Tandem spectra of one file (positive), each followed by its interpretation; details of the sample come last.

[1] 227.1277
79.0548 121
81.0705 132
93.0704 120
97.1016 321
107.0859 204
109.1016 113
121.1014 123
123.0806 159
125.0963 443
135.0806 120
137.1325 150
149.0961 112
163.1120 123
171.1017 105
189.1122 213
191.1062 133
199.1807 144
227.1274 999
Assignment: The ion is C12H19O4+. Retention time: 299 s.
Peak assignments: 227.1274 = precursor | 191.1062 = C12H15O2+ | 189.1122 = C9H17O4+ | 171.1017 = C9H15O3+ | 163.1120 = C11H15O+ | 149.0961 = C10H13O+ | 137.1325 = C10H17+ | 135.0806 = C9H11O+ | 125.0963 = C8H13O+ | 123.0806 = C8H11O+ | 121.1014 = C9H13+ | 109.1016 = C8H13+ | 107.0859 = C8H11+ | 97.1016 = C7H13+ | 93.0704 = C7H9+ | 81.0705 = C6H9+ | 79.0548 = C6H7+

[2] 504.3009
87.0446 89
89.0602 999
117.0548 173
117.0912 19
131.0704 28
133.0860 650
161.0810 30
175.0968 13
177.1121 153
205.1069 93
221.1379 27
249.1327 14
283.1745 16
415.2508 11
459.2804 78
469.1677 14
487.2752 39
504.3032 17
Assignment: Ion C21H46NO12+, likely [M+NH4]+ of C21H42O12; structure open. Class: Carboxylic acids and derivatives. Retention time: 283 s.
Chance of each structure for C21H42O12 [M+NH4]+: O=C(O)CCOCCOCCOCCOCCOCCOCCOCCOCCOCCO 0.15 | COC(=O)COCCOCCOCCOCCOCCOCCOCCOCCOCCO 0.07 | other 0.78
Peak assignments: 504.3032 = precursor | 459.2804 = C20H43O11+ | 205.1069 = C9H17O5+ | 177.1121 = C8H17O4+ | 133.0860 = C6H13O3+ | 117.0548 = C5H9O3+ | 89.0602 = C4H9O2+ | 87.0446 = C4H7O2+

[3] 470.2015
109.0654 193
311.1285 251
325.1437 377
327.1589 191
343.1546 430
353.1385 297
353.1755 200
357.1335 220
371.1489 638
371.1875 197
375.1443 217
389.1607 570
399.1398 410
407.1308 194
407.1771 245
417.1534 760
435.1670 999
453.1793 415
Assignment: Ion C22H32NO10+, likely [M+NH4]+ of C22H28O10; structure open. Retention time: 288 s.
Peak assignments: 435.1670 = C22H27O9+ | 389.1607 = C21H25O7+ | 375.1443 = C20H23O7+ | 371.1489 = C21H23O6+ | 357.1335 = C20H21O6+ | 353.1385 = C21H21O5+ | 343.1546 = C20H23O5+ | 327.1589 = C20H23O4+ | 325.1437 = C20H21O4+ | 311.1285 = C19H19O4+ | 109.0654 = C7H9O+

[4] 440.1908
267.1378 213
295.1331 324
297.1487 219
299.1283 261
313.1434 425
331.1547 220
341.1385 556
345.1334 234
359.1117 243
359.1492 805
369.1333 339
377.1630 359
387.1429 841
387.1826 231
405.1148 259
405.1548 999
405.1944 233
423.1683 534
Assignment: Ion C21H30NO9+, likely [M+NH4]+ of C21H26O9; structure open. Retention time: 284 s.
Peak assignments: 405.1548 = C21H25O8+ | 369.1333 = C21H21O6+ | 359.1492 = C20H23O6+ | 345.1334 = C19H21O6+ | 341.1385 = C20H21O5+ | 331.1547 = C19H23O5+ | 313.1434 = C19H21O4+ | 299.1283 = C18H19O4+ | 297.1487 = C19H21O3+ | 295.1331 = C19H19O3+ | 267.1378 = C18H19O2+

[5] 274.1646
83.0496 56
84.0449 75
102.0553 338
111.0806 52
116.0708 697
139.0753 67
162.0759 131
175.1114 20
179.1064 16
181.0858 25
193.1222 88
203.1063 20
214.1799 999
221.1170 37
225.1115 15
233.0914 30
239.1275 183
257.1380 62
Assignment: The ion is C13H24NO5+. Retention time: 309 s.
Peak assignments: 257.1380 = C13H21O5+ | 239.1275 = C13H19O4+ | 193.1222 = C12H17O2+ | 162.0759 = C6H12NO4+ | 139.0753 = C8H11O2+ | 111.0806 = C7H11O+ | 83.0496 = C5H7O+

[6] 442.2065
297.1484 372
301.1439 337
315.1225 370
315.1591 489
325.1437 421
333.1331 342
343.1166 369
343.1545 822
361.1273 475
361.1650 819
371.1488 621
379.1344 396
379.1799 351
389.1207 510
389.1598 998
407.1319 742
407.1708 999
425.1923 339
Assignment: Ion C21H32NO9+, likely [M+NH4]+ of C21H28O9; structure open. Retention time: 303 s.
Peak assignments: 407.1708 = C21H27O8+ | 389.1598 = C21H25O7+ | 371.1488 = C21H23O6+ | 361.1650 = C20H25O6+ | 343.1545 = C20H23O5+ | 333.1331 = C18H21O6+ | 325.1437 = C20H21O4+ | 315.1591 = C19H23O4+ | 315.1225 = C18H19O5+ | 301.1439 = C18H21O4+ | 297.1484 = C19H21O3+

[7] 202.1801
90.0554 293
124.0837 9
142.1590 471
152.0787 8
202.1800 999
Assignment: Ion C11H24NO2+, likely [M+H]+ of C11H23NO2; structure open. Class: Carboxylic acids and derivatives. Retention time: 305 s.
Chance of each structure for C11H23NO2 [M+H]+: CCCCCC(CC)NC(C)C(=O)O 0.13 | 3-(octylamino)propanoic acid, CCCCCCCCNCCC(=O)O 0.04 | other 0.83
Peak assignments: 202.1800 = precursor | 142.1590 = C9H20N+ | 90.0554 = C3H8NO2+

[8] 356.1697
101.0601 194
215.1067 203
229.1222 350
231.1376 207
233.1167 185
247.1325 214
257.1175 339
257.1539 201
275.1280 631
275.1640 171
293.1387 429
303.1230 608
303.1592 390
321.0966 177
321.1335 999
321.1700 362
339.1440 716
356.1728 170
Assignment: The ion is C17H26NO7+. Retention time: 288 s.
Peak assignments: 356.1728 = precursor | 339.1440 = C17H23O7+ | 321.1335 = C17H21O6+ | 303.1230 = C17H19O5+ | 293.1387 = C16H21O5+ | 275.1280 = C16H19O4+ | 257.1175 = C16H17O3+ | 247.1325 = C15H19O3+ | 233.1167 = C14H17O3+ | 231.1376 = C15H19O2+ | 229.1222 = C15H17O2+ | 215.1067 = C14H15O2+ | 101.0601 = C5H9O2+

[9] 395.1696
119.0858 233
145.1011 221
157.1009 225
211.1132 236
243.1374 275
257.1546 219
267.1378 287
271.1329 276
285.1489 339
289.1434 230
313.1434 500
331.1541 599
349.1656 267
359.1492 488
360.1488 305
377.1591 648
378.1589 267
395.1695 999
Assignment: The ion is C20H27O8+. Class: Prenol lipids. Retention time: 310 s.
Peak assignments: 395.1695 = precursor | 377.1591 = C20H25O7+ | 359.1492 = C20H23O6+ | 349.1656 = C19H25O6+ | 331.1541 = C19H23O5+ | 313.1434 = C19H21O4+ | 289.1434 = C17H21O4+ | 285.1489 = C18H21O3+ | 271.1329 = C17H19O3+ | 267.1378 = C18H19O2+ | 257.1546 = C17H21O2+ | 157.1009 = C12H13+ | 145.1011 = C11H13+ | 119.0858 = C9H11+

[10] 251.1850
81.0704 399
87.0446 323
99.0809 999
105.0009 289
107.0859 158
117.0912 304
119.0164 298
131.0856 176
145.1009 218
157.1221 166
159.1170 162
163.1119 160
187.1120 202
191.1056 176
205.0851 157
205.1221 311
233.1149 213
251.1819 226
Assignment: Ion C12H27O5+, likely [M+H]+ of C12H26O5; structure open. Retention time: 283 s.
Peak assignments: 163.1119 = C11H15O+ | 157.1221 = C9H17O2+ | 131.0856 = C10H11+ | 117.0912 = C6H13O2+ | 107.0859 = C8H11+ | 99.0809 = C6H11O+ | 87.0446 = C4H7O2+ | 81.0704 = C6H9+

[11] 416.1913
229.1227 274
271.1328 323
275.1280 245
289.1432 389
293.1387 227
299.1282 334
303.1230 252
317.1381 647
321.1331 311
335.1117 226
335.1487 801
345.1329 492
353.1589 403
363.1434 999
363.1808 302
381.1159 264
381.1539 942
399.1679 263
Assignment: Ion C19H30NO9+, likely [M+NH4]+ of C19H26O9; structure open. Retention time: 306 s.
Peak assignments: 363.1434 = C19H23O7+ | 345.1329 = C19H21O6+ | 335.1487 = C18H23O6+ | 321.1331 = C17H21O6+ | 317.1381 = C18H21O5+ | 303.1230 = C17H19O5+ | 299.1282 = C18H19O4+ | 293.1387 = C16H21O5+ | 289.1432 = C17H21O4+ | 275.1280 = C16H19O4+ | 271.1328 = C17H19O3+

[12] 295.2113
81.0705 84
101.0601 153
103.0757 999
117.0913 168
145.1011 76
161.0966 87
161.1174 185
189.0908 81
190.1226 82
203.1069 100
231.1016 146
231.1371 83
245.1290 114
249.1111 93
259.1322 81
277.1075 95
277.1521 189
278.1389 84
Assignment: Ion C14H31O6+, likely [M+H]+ of C14H30O6; structure open. Retention time: 290 s.
Peak assignments: 161.1174 = C8H17O3+ | 161.0966 = C11H13O+ | 145.1011 = C11H13+ | 117.0913 = C6H13O2+ | 103.0757 = C5H11O2+ | 101.0601 = C5H9O2+ | 81.0705 = C6H9+

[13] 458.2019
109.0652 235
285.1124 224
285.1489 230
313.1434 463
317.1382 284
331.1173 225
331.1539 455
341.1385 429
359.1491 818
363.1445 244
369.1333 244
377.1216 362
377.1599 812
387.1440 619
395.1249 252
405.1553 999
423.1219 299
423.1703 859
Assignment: The ion is C21H32NO10+. Retention time: 279 s.
Peak assignments: 405.1553 = C21H25O8+ | 387.1440 = C21H23O7+ | 377.1599 = C20H25O7+ | 369.1333 = C21H21O6+ | 363.1445 = C19H23O7+ | 359.1491 = C20H23O6+ | 341.1385 = C20H21O5+ | 331.1539 = C19H23O5+ | 331.1173 = C18H19O6+ | 317.1382 = C18H21O5+ | 313.1434 = C19H21O4+ | 285.1489 = C18H21O3+ | 109.0652 = C7H9O+

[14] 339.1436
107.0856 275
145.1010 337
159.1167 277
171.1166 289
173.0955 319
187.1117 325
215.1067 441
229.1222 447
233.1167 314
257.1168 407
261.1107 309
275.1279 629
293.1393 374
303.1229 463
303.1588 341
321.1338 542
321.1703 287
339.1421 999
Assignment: No confident match or formula. Retention time: 286 s.

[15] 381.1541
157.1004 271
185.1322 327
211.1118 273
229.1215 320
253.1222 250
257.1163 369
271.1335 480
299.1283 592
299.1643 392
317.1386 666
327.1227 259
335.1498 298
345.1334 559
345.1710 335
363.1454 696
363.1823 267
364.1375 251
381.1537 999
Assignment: The ion is C19H25O8+. Retention time: 287 s.
Peak assignments: 381.1537 = precursor | 363.1454 = C19H23O7+ | 345.1334 = C19H21O6+ | 335.1498 = C18H23O6+ | 327.1227 = C19H19O5+ | 317.1386 = C18H21O5+ | 299.1283 = C18H19O4+ | 271.1335 = C17H19O3+ | 253.1222 = C17H17O2+ | 211.1118 = C15H15O+ | 185.1322 = C14H17+

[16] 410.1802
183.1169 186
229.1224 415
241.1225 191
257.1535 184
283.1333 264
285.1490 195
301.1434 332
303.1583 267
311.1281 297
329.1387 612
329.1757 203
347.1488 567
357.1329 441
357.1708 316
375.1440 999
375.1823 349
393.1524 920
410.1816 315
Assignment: Ion C20H28NO8+, likely [M+NH4]+ of C20H24O8; structure open. Retention time: 310 s.
Peak assignments: 410.1816 = precursor | 375.1440 = C20H23O7+ | 357.1329 = C20H21O6+ | 347.1488 = C19H23O6+ | 329.1387 = C19H21O5+ | 311.1281 = C19H19O4+ | 301.1434 = C18H21O4+ | 285.1490 = C18H21O3+ | 283.1333 = C18H19O3+ | 257.1535 = C17H21O2+ | 241.1225 = C16H17O2+ | 229.1224 = C15H17O2+ | 183.1169 = C14H15+

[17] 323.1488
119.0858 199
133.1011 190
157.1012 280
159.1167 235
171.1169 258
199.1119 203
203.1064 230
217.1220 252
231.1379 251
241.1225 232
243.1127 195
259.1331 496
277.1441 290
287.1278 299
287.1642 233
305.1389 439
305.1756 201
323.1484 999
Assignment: The ion is C17H23O6+. Retention time: 306 s.
Peak assignments: 323.1484 = precursor | 305.1389 = C17H21O5+ | 287.1278 = C17H19O4+ | 277.1441 = C16H21O4+ | 259.1331 = C16H19O3+ | 241.1225 = C16H17O2+ | 231.1379 = C15H19O2+ | 217.1220 = C14H17O2+ | 203.1064 = C13H15O2+ | 199.1119 = C14H15O+ | 171.1169 = C13H15+ | 159.1167 = C12H15+ | 157.1012 = C12H13+ | 133.1011 = C10H13+ | 119.0858 = C9H11+

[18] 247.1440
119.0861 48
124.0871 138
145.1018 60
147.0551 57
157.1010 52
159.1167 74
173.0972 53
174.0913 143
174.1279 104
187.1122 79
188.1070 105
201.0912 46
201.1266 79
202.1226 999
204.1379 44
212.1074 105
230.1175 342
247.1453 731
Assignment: The ion is C14H19N2O2+. Retention time: 301 s.
Peak assignments: 247.1453 = precursor | 230.1175 = C14H16NO2+ | 212.1074 = C14H14NO+ | 204.1379 = C13H18NO+ | 202.1226 = C13H16NO+ | 201.0912 = C13H13O2+ | 188.1070 = C12H14NO+ | 187.1122 = C13H15O+ | 174.1279 = C12H16N+ | 174.0913 = C11H12NO+ | 173.0972 = C12H13O+ | 159.1167 = C12H15+ | 157.1010 = C12H13+ | 147.0551 = C8H7N2O+ | 145.1018 = C11H13+ | 119.0861 = C9H11+

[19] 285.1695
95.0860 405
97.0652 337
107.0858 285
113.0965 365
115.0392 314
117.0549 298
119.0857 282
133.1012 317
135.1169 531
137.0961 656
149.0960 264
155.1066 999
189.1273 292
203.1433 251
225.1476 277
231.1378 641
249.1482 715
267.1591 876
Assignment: Ion C15H25O5+, likely [M+H]+ of C15H24O5; structure open. Retention time: 307 s.
Peak assignments: 267.1591 = C15H23O4+ | 249.1482 = C15H21O3+ | 231.1378 = C15H19O2+ | 203.1433 = C14H19O+ | 189.1273 = C13H17O+ | 155.1066 = C9H15O2+ | 149.0960 = C10H13O+ | 137.0961 = C9H13O+ | 135.1169 = C10H15+ | 133.1012 = C10H13+ | 119.0857 = C9H11+ | 117.0549 = C5H9O3+ | 115.0392 = C5H7O3+ | 113.0965 = C7H13O+ | 107.0858 = C8H11+ | 97.0652 = C6H9O+ | 95.0860 = C7H11+

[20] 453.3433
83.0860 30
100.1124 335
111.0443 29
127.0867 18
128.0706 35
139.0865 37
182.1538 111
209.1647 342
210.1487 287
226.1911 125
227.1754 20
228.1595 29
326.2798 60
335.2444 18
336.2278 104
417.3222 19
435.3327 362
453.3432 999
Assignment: The ion is C24H45N4O4+. Class: Lactams. Retention time: 281 s.
Peak assignments: 453.3432 = precursor | 435.3327 = C24H43N4O3+ | 417.3222 = C24H41N4O2+ | 336.2278 = C18H30N3O3+ | 335.2444 = C18H31N4O2+ | 326.2798 = C18H36N3O2+ | 228.1595 = C12H22NO3+ | 227.1754 = C12H23N2O2+ | 226.1911 = C12H24N3O+ | 210.1487 = C12H20NO2+ | 209.1647 = C12H21N2O+ | 182.1538 = C11H20NO+ | 139.0865 = C7H11N2O+ | 128.0706 = C6H10NO2+ | 127.0867 = C6H11N2O+ | 111.0443 = C6H7O2+ | 100.1124 = C6H14N+ | 83.0860 = C6H11+

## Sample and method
Source given for the study: environmental samples
Acquired on: Q Exactive
Method: C18 reverse phase, Q Exactive
Extract: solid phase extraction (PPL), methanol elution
Depth (m): 10
Setting: reef
Material: seawater dissolved organic matter
Study: DOM samples from Aruba 2019
